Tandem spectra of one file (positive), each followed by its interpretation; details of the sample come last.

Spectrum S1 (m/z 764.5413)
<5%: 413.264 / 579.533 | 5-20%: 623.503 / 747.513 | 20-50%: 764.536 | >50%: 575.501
phosphatidylglycerol (or its isomer BMP); PG 34:2; C40H75O10P; [M+NH4]+. Observed at 5.3 min.
Assigned peaks: 575.501: C37H67O4+ (C3H12NO6P lost) | 579.533: C37H71O4+ (C3H8NO6P lost) | 623.503: C34H72O7P+ (C6H7NO3 lost) | 747.513: C40H76O10P+ (NH3 lost) | 764.536: C40H79NO10P+ precursor

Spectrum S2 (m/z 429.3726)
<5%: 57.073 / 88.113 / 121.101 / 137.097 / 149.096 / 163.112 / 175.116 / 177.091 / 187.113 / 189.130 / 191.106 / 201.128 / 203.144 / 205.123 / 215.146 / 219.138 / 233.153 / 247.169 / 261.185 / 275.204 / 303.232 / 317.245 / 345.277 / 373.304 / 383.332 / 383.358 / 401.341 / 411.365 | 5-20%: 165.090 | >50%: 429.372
Ion formula C29H49O2+; adduct and structure open. Likely class: Prenol lipids. Observed at 5.5 min.
Assigned peaks: 137.097: C9H13O+ | 149.096: C10H13O+ | 163.112: C11H15O+ | 165.090: C10H13O2+ | 177.091: C11H13O2+ | 187.113: C13H15O+ | 191.106: C12H15O2+ | 201.128: C14H17O+ | 205.123: C13H17O2+ | 219.138: C14H19O2+ | 233.153: C15H21O2+ (C14H28 lost) | 261.185: C17H25O2+ (C12H24 lost) | 303.232: C20H31O2+ (C9H18 lost) | 383.332: C27H43O+ (C2H6O lost) | 401.341: C27H45O2+ (C2H4 lost) | 411.365: C29H47O+ (H2O lost) | 429.372: C29H49O2+ precursor

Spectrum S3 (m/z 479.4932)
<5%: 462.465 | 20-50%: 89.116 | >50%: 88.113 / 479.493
C31H63N2O+; most likely C31H62N2O as [M+H]+. No structure assigned. Likely class: Fatty Acyls. Observed at 5.2 min.
Assigned peaks: 88.113: C5H14N+ | 479.493: C31H63N2O+ precursor
Structure candidates for C31H62N2O [M+H]+, most likely first: CCCCCCCCCCCCCCCCCCCCCC(=O)NC1CC(C)(C)NC(C)(C)C1 (in silico) 0.22 | something else 0.78

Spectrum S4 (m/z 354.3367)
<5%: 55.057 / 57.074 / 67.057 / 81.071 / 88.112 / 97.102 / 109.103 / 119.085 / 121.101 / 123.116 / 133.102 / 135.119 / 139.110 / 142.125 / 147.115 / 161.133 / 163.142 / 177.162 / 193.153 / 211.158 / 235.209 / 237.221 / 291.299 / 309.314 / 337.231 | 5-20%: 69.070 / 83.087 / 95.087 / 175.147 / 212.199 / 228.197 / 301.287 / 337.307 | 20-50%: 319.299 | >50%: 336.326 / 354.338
Ion formula C22H44NO2+; adduct and structure open. Observed at 2.6 min.
Assigned peaks: 69.070: C5H9+ | 81.071: C6H9+ | 88.112: C5H14N+ | 97.102: C7H13+ | 119.085: C9H11+ | 121.101: C9H13+ | 123.116: C9H15+ | 133.102: C10H13+ | 161.133: C12H17+ (C10H27NO2 lost) | 175.147: C13H19+ (C9H25NO2 lost) | 228.197: C13H26NO2+ (C9H18 lost) | 237.221: C16H29O+ (C6H15NO lost) | 301.287: C22H37+ (2 H2O + NH3 lost) | 309.314: C21H41O+ (CH3NO lost) | 319.299: C22H39O+ (H2O + NH3 lost) | 336.326: C22H42NO+ (H2O lost) | 354.338: C22H44NO2+ precursor

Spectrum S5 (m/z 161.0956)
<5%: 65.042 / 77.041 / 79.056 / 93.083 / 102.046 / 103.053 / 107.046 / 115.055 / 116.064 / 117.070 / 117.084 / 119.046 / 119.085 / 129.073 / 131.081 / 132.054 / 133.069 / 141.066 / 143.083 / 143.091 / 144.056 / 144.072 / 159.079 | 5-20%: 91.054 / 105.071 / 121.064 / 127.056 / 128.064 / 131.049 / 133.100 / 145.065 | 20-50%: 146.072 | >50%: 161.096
Ion formula C11H13O+; adduct and structure open. Observed at 2.6 min.
Assigned peaks: 91.054: C7H7+ (C4H6O lost) | 103.053: C8H7+ (C3H6O lost) | 105.071: C8H9+ (C3H4O lost) | 115.055: C9H7+ (C2H6O lost) | 117.070: C9H9+ (C2H4O lost) | 121.064: C8H9O+ (C3H4 lost) | 131.049: C9H7O+ (C2H6 lost) | 145.065: C10H9O+ (CH4 lost) | 146.072: C10H10O+• | 161.096: C11H13O+ precursor

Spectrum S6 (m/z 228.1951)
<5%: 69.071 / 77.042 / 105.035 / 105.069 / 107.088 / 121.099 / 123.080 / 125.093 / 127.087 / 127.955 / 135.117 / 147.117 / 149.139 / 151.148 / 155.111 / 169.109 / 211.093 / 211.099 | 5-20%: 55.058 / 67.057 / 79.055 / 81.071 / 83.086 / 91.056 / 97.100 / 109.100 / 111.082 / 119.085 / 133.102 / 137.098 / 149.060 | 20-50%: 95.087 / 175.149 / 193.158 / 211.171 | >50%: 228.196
Ion formula C13H26NO2+; adduct and structure open. Likely class: Fatty Acyls. Observed at 3.0 min.
Assigned peaks: 79.055: C6H7+ (C7H19NO2 lost) | 81.071: C6H9+ (C7H17NO2 lost) | 83.086: C6H11+ (C7H15NO2 lost) | 105.069: C8H9+ (C5H17NO2 lost) | 109.100: C8H13+ (C5H13NO2 lost) | 111.082: C7H11O+ (C6H15NO lost) | 119.085: C9H11+ (C4H15NO2 lost) | 123.080: C8H11O+ (C5H15NO lost) | 133.102: C10H13+ (C3H13NO2 lost) | 135.117: C10H15+ (C3H11NO2 lost) | 147.117: C11H15+ (C2H11NO2 lost) | 151.148: C11H19+ (C2H7NO2 lost) | 175.149: C13H19+ (2 H2O + NH3 lost) | 193.158: C13H21O+ (H2O + NH3 lost) | 228.196: C13H26NO2+ precursor

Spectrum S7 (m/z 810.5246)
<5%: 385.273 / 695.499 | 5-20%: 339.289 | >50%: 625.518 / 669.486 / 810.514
phosphatidylserine; PS 38:5; C44H76NO10P; [M+H]+. Observed at 5.3 min.
Assigned peaks: 339.289: C21H39O3+ | 669.486: C38H70O7P+ (C6H7NO3 lost)

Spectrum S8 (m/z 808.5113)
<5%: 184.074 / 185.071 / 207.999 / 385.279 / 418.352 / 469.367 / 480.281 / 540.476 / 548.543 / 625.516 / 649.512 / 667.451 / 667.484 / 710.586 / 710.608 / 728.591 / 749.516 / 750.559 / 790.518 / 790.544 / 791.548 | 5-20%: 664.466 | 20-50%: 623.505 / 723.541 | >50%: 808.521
[M+H]+ of PS 38:6, C44H74NO10P (rule-based lipid annotation). Observed at 5.4 min.
Assigned peaks: 540.476: C36H62NO2+ | 667.484: C42H68O4P+ (C2H7NO6 lost) | 808.521: C44H75NO10P+ precursor

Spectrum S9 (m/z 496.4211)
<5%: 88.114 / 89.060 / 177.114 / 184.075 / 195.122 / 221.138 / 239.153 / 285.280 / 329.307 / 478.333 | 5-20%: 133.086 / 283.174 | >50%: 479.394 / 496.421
C26H58NO7+; most likely C26H54O7 as [M+NH4]+. No structure assigned. Likely class: Organooxygen compounds. Observed at 2.5 min.
Assigned peaks: 283.174: C12H27O7+ | 479.394: C26H55O7+ (NH3 lost) | 496.421: C26H58NO7+ precursor
Structure candidates for C26H54O7 [M+NH4]+, most likely first: 3,6,9,12,15,18-Hexaoxadotriacontan-1-ol, CCCCCCCCCCCCCCOCCOCCOCCOCCOCCOCCO 0.30 | CCCCCCCCCCCCC(C)OCCOCCOCCOCCOCCOCCO (in silico) 0.07 | something else 0.63

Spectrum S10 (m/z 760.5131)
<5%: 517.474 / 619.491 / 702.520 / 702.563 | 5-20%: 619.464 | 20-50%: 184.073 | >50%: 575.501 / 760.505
Level 3: PS 34:2 | C40H74NO10P | [M+H]+. Only the total of carbons and double bonds is known. Observed at 5.2 min.
Assigned peaks: 575.501: C37H67O4+ (C3H8NO6P lost) | 760.505: C40H75NO10P+ precursor

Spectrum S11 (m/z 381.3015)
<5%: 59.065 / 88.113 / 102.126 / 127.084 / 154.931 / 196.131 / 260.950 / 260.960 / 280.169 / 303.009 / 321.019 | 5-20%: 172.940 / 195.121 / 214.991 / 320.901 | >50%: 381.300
No annotation. Observed at 4.4 min.

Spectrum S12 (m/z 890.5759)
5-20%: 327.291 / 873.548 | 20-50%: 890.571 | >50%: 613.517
Fragments are those of a phosphatidylinositol. Mass fits PI 37:4, C46H81O13P, as [M+NH4]+. Observed at 5.5 min.
Assigned peaks: 327.291: C20H39O3+ | 613.517: C40H69O4+ | 873.548: C46H82O13P+ (NH3 lost) | 890.571: C46H85NO13P+ precursor

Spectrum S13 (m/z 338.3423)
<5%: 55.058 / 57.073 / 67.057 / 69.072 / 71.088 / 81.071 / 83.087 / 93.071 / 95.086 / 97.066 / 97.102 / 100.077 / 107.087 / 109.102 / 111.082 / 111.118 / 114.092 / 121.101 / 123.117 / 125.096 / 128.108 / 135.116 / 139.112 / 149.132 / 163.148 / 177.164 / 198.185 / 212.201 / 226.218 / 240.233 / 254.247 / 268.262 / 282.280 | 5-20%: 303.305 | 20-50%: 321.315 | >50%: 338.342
Ion formula C22H44NO+; adduct and structure open. Likely class: Fatty Acyls. Observed at 4.5 min.
Assigned peaks: 93.071: C7H9+ | 95.086: C7H11+ | 97.066: C6H9O+ | 107.087: C8H11+ | 109.102: C8H13+ | 111.082: C7H11O+ | 111.118: C8H15+ | 114.092: C6H12NO+ | 121.101: C9H13+ | 123.117: C9H15+ | 125.096: C8H13O+ | 128.108: C7H14NO+ | 135.116: C10H15+ | 139.112: C9H15O+ (C13H29N lost) | 149.132: C11H17+ (C11H27NO lost) | 163.148: C12H19+ (C10H25NO lost) | 177.164: C13H21+ (C9H23NO lost) | 198.185: C12H24NO+ (C10H20 lost) | 212.201: C13H26NO+ (C9H18 lost) | 226.218: C14H28NO+ (C8H16 lost) | 240.233: C15H30NO+ (C7H14 lost) | 254.247: C16H32NO+ (C6H12 lost) | 268.262: C17H34NO+ (C5H10 lost) | 282.280: C18H36NO+ (C4H8 lost) | 303.305: C22H39+ (H2O + NH3 lost) | 321.315: C22H41O+ (NH3 lost) | 338.342: C22H44NO+ precursor

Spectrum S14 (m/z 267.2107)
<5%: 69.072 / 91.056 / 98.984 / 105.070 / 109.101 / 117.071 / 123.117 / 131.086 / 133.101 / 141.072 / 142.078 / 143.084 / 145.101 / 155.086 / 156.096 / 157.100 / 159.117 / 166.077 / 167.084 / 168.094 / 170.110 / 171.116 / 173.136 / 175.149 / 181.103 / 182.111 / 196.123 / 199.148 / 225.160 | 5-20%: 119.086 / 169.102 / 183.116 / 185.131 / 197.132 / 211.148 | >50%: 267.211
Ion formula C20H27+; adduct and structure open. Observed at 2.7 min.
Assigned peaks: 105.070: C8H9+ (C12H18 lost) | 109.101: C8H13+ (C12H14 lost) | 117.071: C9H9+ (C11H18 lost) | 119.086: C9H11+ (C11H16 lost) | 123.117: C9H15+ (C11H12 lost) | 131.086: C10H11+ (C10H16 lost) | 133.101: C10H13+ (C10H14 lost) | 142.078: C11H10+• | 145.101: C11H13+ (C9H14 lost) | 155.086: C12H11+ (C8H16 lost) | 157.100: C12H13+ (C8H14 lost) | 159.117: C12H15+ (C8H12 lost) | 167.084: C13H11+ (C7H16 lost) | 168.094: C13H12+• | 169.102: C13H13+ (C7H14 lost) | 170.110: C13H14+• | 171.116: C13H15+ (C7H12 lost) | 175.149: C13H19+ (C7H8 lost) | 183.116: C14H15+ (C6H12 lost) | 185.131: C14H17+ (C6H10 lost) | 197.132: C15H17+ (C5H10 lost) | 199.148: C15H19+ (C5H8 lost) | 211.148: C16H19+ (C4H8 lost) | 267.211: C20H27+ precursor

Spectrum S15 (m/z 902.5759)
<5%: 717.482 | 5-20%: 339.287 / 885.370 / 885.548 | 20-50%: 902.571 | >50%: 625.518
Lipid: PI 38:5 (C47H81O13P, [M+NH4]+). Observed at 5.2 min.
Assigned peaks: 339.287: C21H39O3+ | 885.548: C47H82O13P+ (NH3 lost) | 902.571: C47H85NO13P+ precursor

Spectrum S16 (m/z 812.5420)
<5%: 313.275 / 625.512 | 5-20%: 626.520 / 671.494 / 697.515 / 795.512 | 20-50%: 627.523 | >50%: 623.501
Ion formula C44H79NO10P+; adduct and structure open. Likely class: Glycerophospholipids. Observed at 5.2 min.
Assigned peaks: 697.515: C40H74O7P+ (C4H5NO3 lost) | 795.512: C44H76O10P+ (NH3 lost)

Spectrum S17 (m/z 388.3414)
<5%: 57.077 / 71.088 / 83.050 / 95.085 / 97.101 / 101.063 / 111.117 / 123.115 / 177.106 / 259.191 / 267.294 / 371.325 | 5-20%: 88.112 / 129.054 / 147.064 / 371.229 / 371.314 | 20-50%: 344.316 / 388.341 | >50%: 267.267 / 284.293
Ion formula C22H46NO4+; adduct and structure open. Likely class: Fatty Acyls. Observed at 5.5 min.
Assigned peaks: 95.085: C7H11+ | 129.054: C6H9O3+ | 147.064: C6H11O4+ | 259.191: C14H27O4+ (C8H19N lost) | 267.267: C18H35O+ (C4H11NO3 lost) | 284.293: C18H38NO+ (C4H8O3 lost) | 344.316: C20H42NO3+ (C2H4O lost) | 371.314: C22H43O4+ (NH3 lost) | 388.341: C22H46NO4+ precursor

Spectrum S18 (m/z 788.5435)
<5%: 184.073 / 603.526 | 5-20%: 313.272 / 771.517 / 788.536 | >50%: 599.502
PG 36:4, C42H75O10P, [M+NH4]+; phosphatidylglycerol (or its isomer BMP) by its class-specific fragments. Observed at 5.3 min.
Assigned peaks: 313.272: C19H37O3+ | 599.502: C39H67O4+ (C3H12NO6P lost) | 771.517: C42H76O10P+ (NH3 lost) | 788.536: C42H79NO10P+ precursor

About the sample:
This injection: run type: pooled QC
Title: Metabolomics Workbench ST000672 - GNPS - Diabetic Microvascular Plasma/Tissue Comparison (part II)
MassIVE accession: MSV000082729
